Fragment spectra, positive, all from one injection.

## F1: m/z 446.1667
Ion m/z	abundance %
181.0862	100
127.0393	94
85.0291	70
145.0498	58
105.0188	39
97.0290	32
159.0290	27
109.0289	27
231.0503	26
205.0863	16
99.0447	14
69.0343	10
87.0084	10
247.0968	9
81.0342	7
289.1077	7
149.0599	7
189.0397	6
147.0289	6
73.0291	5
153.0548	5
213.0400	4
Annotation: Ion C19H28NO11+, likely [M+NH4]+ of C19H24O11; structure open. Class: Organooxygen compounds. Retention 819 s.
Peaks:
- 69.0343 = C4H5O+
- 73.0291 = C3H5O2+
- 81.0342 = C5H5O+
- 85.0291 = C4H5O2+
- 87.0084 = C3H3O3+
- 97.0290 = C5H5O2+
- 99.0447 = C5H7O2+
- 105.0188 = C3H5O4+
- 109.0289 = C6H5O2+
- 127.0393 = C6H7O3+
- 145.0498 = C6H9O4+
- 147.0289 = C5H7O5+
- 149.0599 = C9H9O2+
- 153.0548 = C8H9O3+
- 159.0290 = C6H7O5+
- 181.0862 = C10H13O3+
- 189.0397 = C7H9O6+
- 205.0863 = C12H13O3+
- 231.0503 = C9H11O7+
- 247.0968 = C14H15O4+
- 289.1077 = C16H17O5+
Ranked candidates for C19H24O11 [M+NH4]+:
- 0.11 C=CCc1cc(OC)c(O)c(OC2OC(COC(=O)CC(=O)O)C(O)C(O)C2O)c1 (in silico)
- 0.89 none of these

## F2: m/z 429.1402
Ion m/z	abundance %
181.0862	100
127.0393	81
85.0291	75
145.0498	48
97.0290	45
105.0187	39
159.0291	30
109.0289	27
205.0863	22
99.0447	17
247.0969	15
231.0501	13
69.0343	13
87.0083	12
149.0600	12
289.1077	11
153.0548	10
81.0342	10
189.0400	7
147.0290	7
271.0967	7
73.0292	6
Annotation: Ion C19H25O11+, likely [M+H]+ of C19H24O11; structure open. Retention 819 s.
Peaks:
- 69.0343 = C4H5O+
- 73.0292 = C3H5O2+
- 81.0342 = C5H5O+
- 85.0291 = C4H5O2+
- 87.0083 = C3H3O3+
- 97.0290 = C5H5O2+
- 99.0447 = C5H7O2+
- 105.0187 = C3H5O4+
- 109.0289 = C6H5O2+
- 127.0393 = C6H7O3+
- 145.0498 = C6H9O4+
- 147.0290 = C5H7O5+
- 149.0600 = C9H9O2+
- 153.0548 = C8H9O3+
- 159.0291 = C6H7O5+
- 181.0862 = C10H13O3+
- 189.0400 = C7H9O6+
- 205.0863 = C12H13O3+
- 231.0501 = C9H11O7+
- 247.0969 = C14H15O4+
- 271.0967 = C16H15O4+
- 289.1077 = C16H17O5+

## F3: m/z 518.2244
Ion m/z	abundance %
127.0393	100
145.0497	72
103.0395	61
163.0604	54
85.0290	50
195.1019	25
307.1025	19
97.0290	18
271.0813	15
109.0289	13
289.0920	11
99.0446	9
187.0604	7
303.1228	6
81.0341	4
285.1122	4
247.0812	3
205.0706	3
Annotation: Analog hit: 2-(hydroxymethyl)-6-[[3,4,5-trihydroxy-6-(4-prop-2-enylphenoxy)oxan-2-yl]methoxy]oxane-3,4,5-triol | C=CCc1ccc(OC2OC(COC3OC(CO)C(O)C(O)C3O)C(O)C(O)C2O)cc1 | [M+NH4]+ | delta +42.0106 | +C2H2O. (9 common, 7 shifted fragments) Ion C23H36NO12+, neutral C23H32O12. The scaffold is a hypothesis. Retention 821 s.
Peaks:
- 81.0341 = C5H5O+
- 85.0290 = C4H5O2+
- 97.0290 = C5H5O2+
- 99.0446 = C5H7O2+
- 103.0395 = C4H7O3+
- 109.0289 = C6H5O2+
- 127.0393 = C6H7O3+
- 145.0497 = C6H9O4+
- 163.0604 = C6H11O5+
- 187.0604 = C8H11O5+
- 205.0706 = C8H13O6+
- 271.0813 = C12H15O7+
- 289.0920 = C12H17O8+

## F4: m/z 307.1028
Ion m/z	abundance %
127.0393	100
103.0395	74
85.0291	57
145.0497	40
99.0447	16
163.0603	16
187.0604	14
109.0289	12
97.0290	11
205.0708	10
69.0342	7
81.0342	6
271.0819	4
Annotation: The ion is C12H19O9+. Retention 823 s.
Peaks:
- 69.0342 = C4H5O+
- 81.0342 = C5H5O+
- 85.0291 = C4H5O2+
- 97.0290 = C5H5O2+
- 99.0447 = C5H7O2+
- 103.0395 = C4H7O3+
- 109.0289 = C6H5O2+
- 127.0393 = C6H7O3+
- 145.0497 = C6H9O4+
- 163.0603 = C6H11O5+
- 187.0604 = C8H11O5+
- 205.0708 = C8H13O6+
- 271.0819 = C12H15O7+ (loss of 2 H2O)
Ranked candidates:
- 0.30 CC(O)(CC(=O)O)CC(=O)OCC1OC(O)C(O)C(O)C1O as [M+H-H2O]+
- 0.04 OCC1=CC(O)C(O)C(OC2C(CO)OC(O)C(O)C2O)O1 as [M+H-H2O]+
- 0.04 CC(=O)OCC1OC(OC2COC(=O)C2)C(O)C(O)C1O as [M+H]+ (in silico)
- 0.62 none of these

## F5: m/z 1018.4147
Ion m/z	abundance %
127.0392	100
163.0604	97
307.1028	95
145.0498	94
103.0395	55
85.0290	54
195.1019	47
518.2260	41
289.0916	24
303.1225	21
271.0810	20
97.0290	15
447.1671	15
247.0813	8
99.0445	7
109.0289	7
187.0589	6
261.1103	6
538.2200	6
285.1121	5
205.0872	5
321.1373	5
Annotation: Ion C46H68NO24+, likely [2M+NH4]+ of C23H32O12; structure open. Class: Saccharolipids. This ion alone may not settle the call. Retention 824 s.
Peaks:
- 85.0290 = C4H5O2+
- 97.0290 = C5H5O2+
- 99.0445 = C5H7O2+
- 103.0395 = C4H7O3+
- 109.0289 = C6H5O2+
- 127.0392 = C6H7O3+
- 145.0498 = C6H9O4+
- 163.0604 = C6H11O5+
- 195.1019 = C11H15O3+
- 205.0872 = C12H13O3+
- 247.0813 = C10H15O7+
- 271.0810 = C12H15O7+
- 285.1121 = C17H17O4+
- 289.0916 = C12H17O8+
- 303.1225 = C17H19O5+
- 307.1028 = C12H19O9+
- 447.1671 = C26H25NO6+•
- 518.2260 = C38H30O2+•

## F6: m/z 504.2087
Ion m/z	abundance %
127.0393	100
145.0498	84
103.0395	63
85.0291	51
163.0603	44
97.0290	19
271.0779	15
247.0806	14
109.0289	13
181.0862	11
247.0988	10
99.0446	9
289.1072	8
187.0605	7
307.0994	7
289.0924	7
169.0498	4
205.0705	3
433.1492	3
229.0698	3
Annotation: Ion C22H34NO12+, likely [M+NH4]+ of C22H30O12; structure open. Class: Saccharolipids. Retention 827 s.
Peaks:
- 85.0291 = C4H5O2+
- 97.0290 = C5H5O2+
- 99.0446 = C5H7O2+
- 103.0395 = C4H7O3+
- 109.0289 = C6H5O2+
- 127.0393 = C6H7O3+
- 145.0498 = C6H9O4+
- 163.0603 = C6H11O5+
- 169.0498 = C8H9O4+
- 181.0862 = C10H13O3+
- 187.0605 = C8H11O5+
- 289.0924 = C12H17O8+

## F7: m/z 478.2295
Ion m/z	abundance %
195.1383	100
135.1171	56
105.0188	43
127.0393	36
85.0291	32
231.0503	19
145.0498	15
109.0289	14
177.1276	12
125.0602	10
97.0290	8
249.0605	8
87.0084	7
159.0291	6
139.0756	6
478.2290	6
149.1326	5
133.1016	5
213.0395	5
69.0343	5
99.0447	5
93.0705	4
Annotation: Ion C21H36NO11+, likely [M+NH4]+ of C21H32O11; structure open. Retention 832 s.
Peaks:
- 69.0343 = C4H5O+
- 85.0291 = C4H5O2+
- 87.0084 = C3H3O3+
- 93.0705 = C7H9+
- 97.0290 = C5H5O2+
- 99.0447 = C5H7O2+
- 105.0188 = C3H5O4+
- 109.0289 = C6H5O2+
- 125.0602 = C7H9O2+
- 127.0393 = C6H7O3+
- 133.1016 = C10H13+
- 135.1171 = C10H15+
- 139.0756 = C8H11O2+
- 145.0498 = C6H9O4+
- 149.1326 = C11H17+
- 159.0291 = C6H7O5+
- 177.1276 = C12H17O+
- 195.1383 = C12H19O2+
- 213.0395 = C9H9O6+
- 231.0503 = C9H11O7+
- 249.0605 = C9H13O8+
- 478.2290 = C21H36NO11+ (precursor)
Ranked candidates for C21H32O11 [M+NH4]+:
- 0.12 CCC=CCC1C(CC(=O)O)CCC1OC1OC(COC(=O)CC(=O)O)C(O)C(O)C1O (in silico)
- 0.88 none of these

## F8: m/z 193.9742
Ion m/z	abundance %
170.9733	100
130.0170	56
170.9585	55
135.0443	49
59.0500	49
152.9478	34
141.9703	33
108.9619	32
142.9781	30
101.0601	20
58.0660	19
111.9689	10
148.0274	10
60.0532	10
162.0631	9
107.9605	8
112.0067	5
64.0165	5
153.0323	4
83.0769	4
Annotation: No confident match or formula. Retention 837 s.

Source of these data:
Source: Piper sarmentosum
MS platform: Q Exactive
Material: stem
Data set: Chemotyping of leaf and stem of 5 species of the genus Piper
